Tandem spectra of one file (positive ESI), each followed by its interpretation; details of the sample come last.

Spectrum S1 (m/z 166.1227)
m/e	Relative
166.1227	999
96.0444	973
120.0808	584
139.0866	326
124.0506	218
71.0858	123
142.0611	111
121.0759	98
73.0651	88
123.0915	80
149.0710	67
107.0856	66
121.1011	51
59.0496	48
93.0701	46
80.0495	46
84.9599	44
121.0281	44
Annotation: Composition C10H16NO+; not identified further. Confidence 0.93. Eluted at 84 s.
Peaks: 59.0496 C3H7O+; 71.0858 C5H11+; 73.0651 C4H9O+; 80.0495 C5H6N+; 93.0701 C7H9+; 96.0444 C5H6NO+; 107.0856 C8H11+; 120.0808 C8H10N+; 121.1011 C9H13+; 166.1227 precursor

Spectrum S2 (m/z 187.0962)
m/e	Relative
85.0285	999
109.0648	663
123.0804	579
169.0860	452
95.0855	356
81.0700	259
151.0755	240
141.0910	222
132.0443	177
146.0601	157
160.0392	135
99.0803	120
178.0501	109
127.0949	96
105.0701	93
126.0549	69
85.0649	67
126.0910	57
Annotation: Composition C9H15O4+; not identified further. Confidence 0.99. Eluted at 84 s.
Peaks: 81.0700 C6H9+; 85.0285 C4H5O2+; 85.0649 C5H9O+; 95.0855 C7H11+; 99.0803 C6H11O+; 105.0701 C8H9+; 109.0648 C7H9O+; 123.0804 C8H11O+; 141.0910 C8H13O2+; 151.0755 C9H11O2+; 169.0860 C9H13O3+

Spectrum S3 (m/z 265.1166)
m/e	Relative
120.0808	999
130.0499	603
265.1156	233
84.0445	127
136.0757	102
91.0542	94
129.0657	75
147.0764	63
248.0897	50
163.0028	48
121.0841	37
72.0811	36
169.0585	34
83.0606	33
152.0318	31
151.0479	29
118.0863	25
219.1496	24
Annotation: Composition C13H17N2O4+; not identified further. Likely class: Carboxylic acids and derivatives. Confidence 1.00. Eluted at 85 s.
Peaks: 84.0445 C4H6NO+; 91.0542 C7H7+; 120.0808 C8H10N+; 129.0657 C5H9N2O2+; 130.0499 C5H8NO3+; 136.0757 C8H10NO+; 147.0764 C5H11N2O3+; 265.1156 precursor

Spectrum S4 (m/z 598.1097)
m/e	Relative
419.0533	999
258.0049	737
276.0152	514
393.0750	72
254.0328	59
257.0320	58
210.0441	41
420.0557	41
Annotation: Unassigned. Eluted at 87 s.

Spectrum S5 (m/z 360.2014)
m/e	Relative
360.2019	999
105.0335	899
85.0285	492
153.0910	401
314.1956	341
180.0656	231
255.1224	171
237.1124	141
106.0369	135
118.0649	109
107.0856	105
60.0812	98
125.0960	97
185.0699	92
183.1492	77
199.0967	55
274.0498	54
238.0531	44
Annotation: Likely formula C17H29NO7 ([M+H]+, ion C17H30NO7+). Likely class: Fatty Acyls. Confidence 0.79. Eluted at 87 s.
Peaks: 60.0812 C3H10N+; 85.0285 C4H5O2+; 105.0335 C7H5O+; 107.0856 C8H11+; 118.0649 C8H8N+; 125.0960 C8H13O+; 153.0910 C9H13O2+; 180.0656 C9H10NO3+; 199.0967 C10H15O4+; 255.1224 C13H19O5+; 314.1956 C16H28NO5+; 360.2019 precursor

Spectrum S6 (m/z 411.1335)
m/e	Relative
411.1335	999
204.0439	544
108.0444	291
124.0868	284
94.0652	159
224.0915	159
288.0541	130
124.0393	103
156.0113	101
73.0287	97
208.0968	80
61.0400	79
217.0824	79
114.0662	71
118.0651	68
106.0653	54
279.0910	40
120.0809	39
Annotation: Likely formula C17H22N4O6S ([M+H]+, ion C17H23N4O6S+). Likely class: Benzene and substituted derivatives. Confidence 0.94. Eluted at 88 s.
Structure candidates for C17H22N4O6S [M+H]+, most likely first: Cc1cc(C)nc(NS(=O)(=O)c2ccc(NC3OCC(O)C(O)C3O)cc2)n1 (in silico) 0.22; none of these 0.78
Peaks: 73.0287 C3H5O2+; 94.0652 C6H8N+; 106.0653 C7H8N+; 108.0444 C6H6NO+; 114.0662 C4H8N3O+; 118.0651 C8H8N+; 120.0809 C8H10N+; 124.0393 C6H6NO2+; 124.0868 C6H10N3+; 156.0113 C6H6NO2S+; 208.0968 C11H14NO3+; 217.0824 C8H13N2O5+; 224.0915 C11H14NO4+; 279.0910 C12H15N4O2S+; 288.0541 C11H14NO6S+; 411.1335 precursor

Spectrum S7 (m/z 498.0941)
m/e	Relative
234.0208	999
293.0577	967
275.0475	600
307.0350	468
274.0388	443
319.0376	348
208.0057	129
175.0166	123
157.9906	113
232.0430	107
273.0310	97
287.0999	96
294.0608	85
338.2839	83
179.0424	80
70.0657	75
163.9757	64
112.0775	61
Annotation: Not annotated. Eluted at 91 s.

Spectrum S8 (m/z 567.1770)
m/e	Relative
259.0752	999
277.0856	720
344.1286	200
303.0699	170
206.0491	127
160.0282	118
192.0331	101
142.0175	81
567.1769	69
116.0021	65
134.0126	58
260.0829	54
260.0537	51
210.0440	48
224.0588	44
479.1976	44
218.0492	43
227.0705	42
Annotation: Unknown. Eluted at 92 s.

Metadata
Source: Homo sapiens
Instrument: Q Exactive
Material: urine
Method: C18 RP-UHPLC, positive mode, Q Exactive
Study: IIN - Seed Urine Data
Accession: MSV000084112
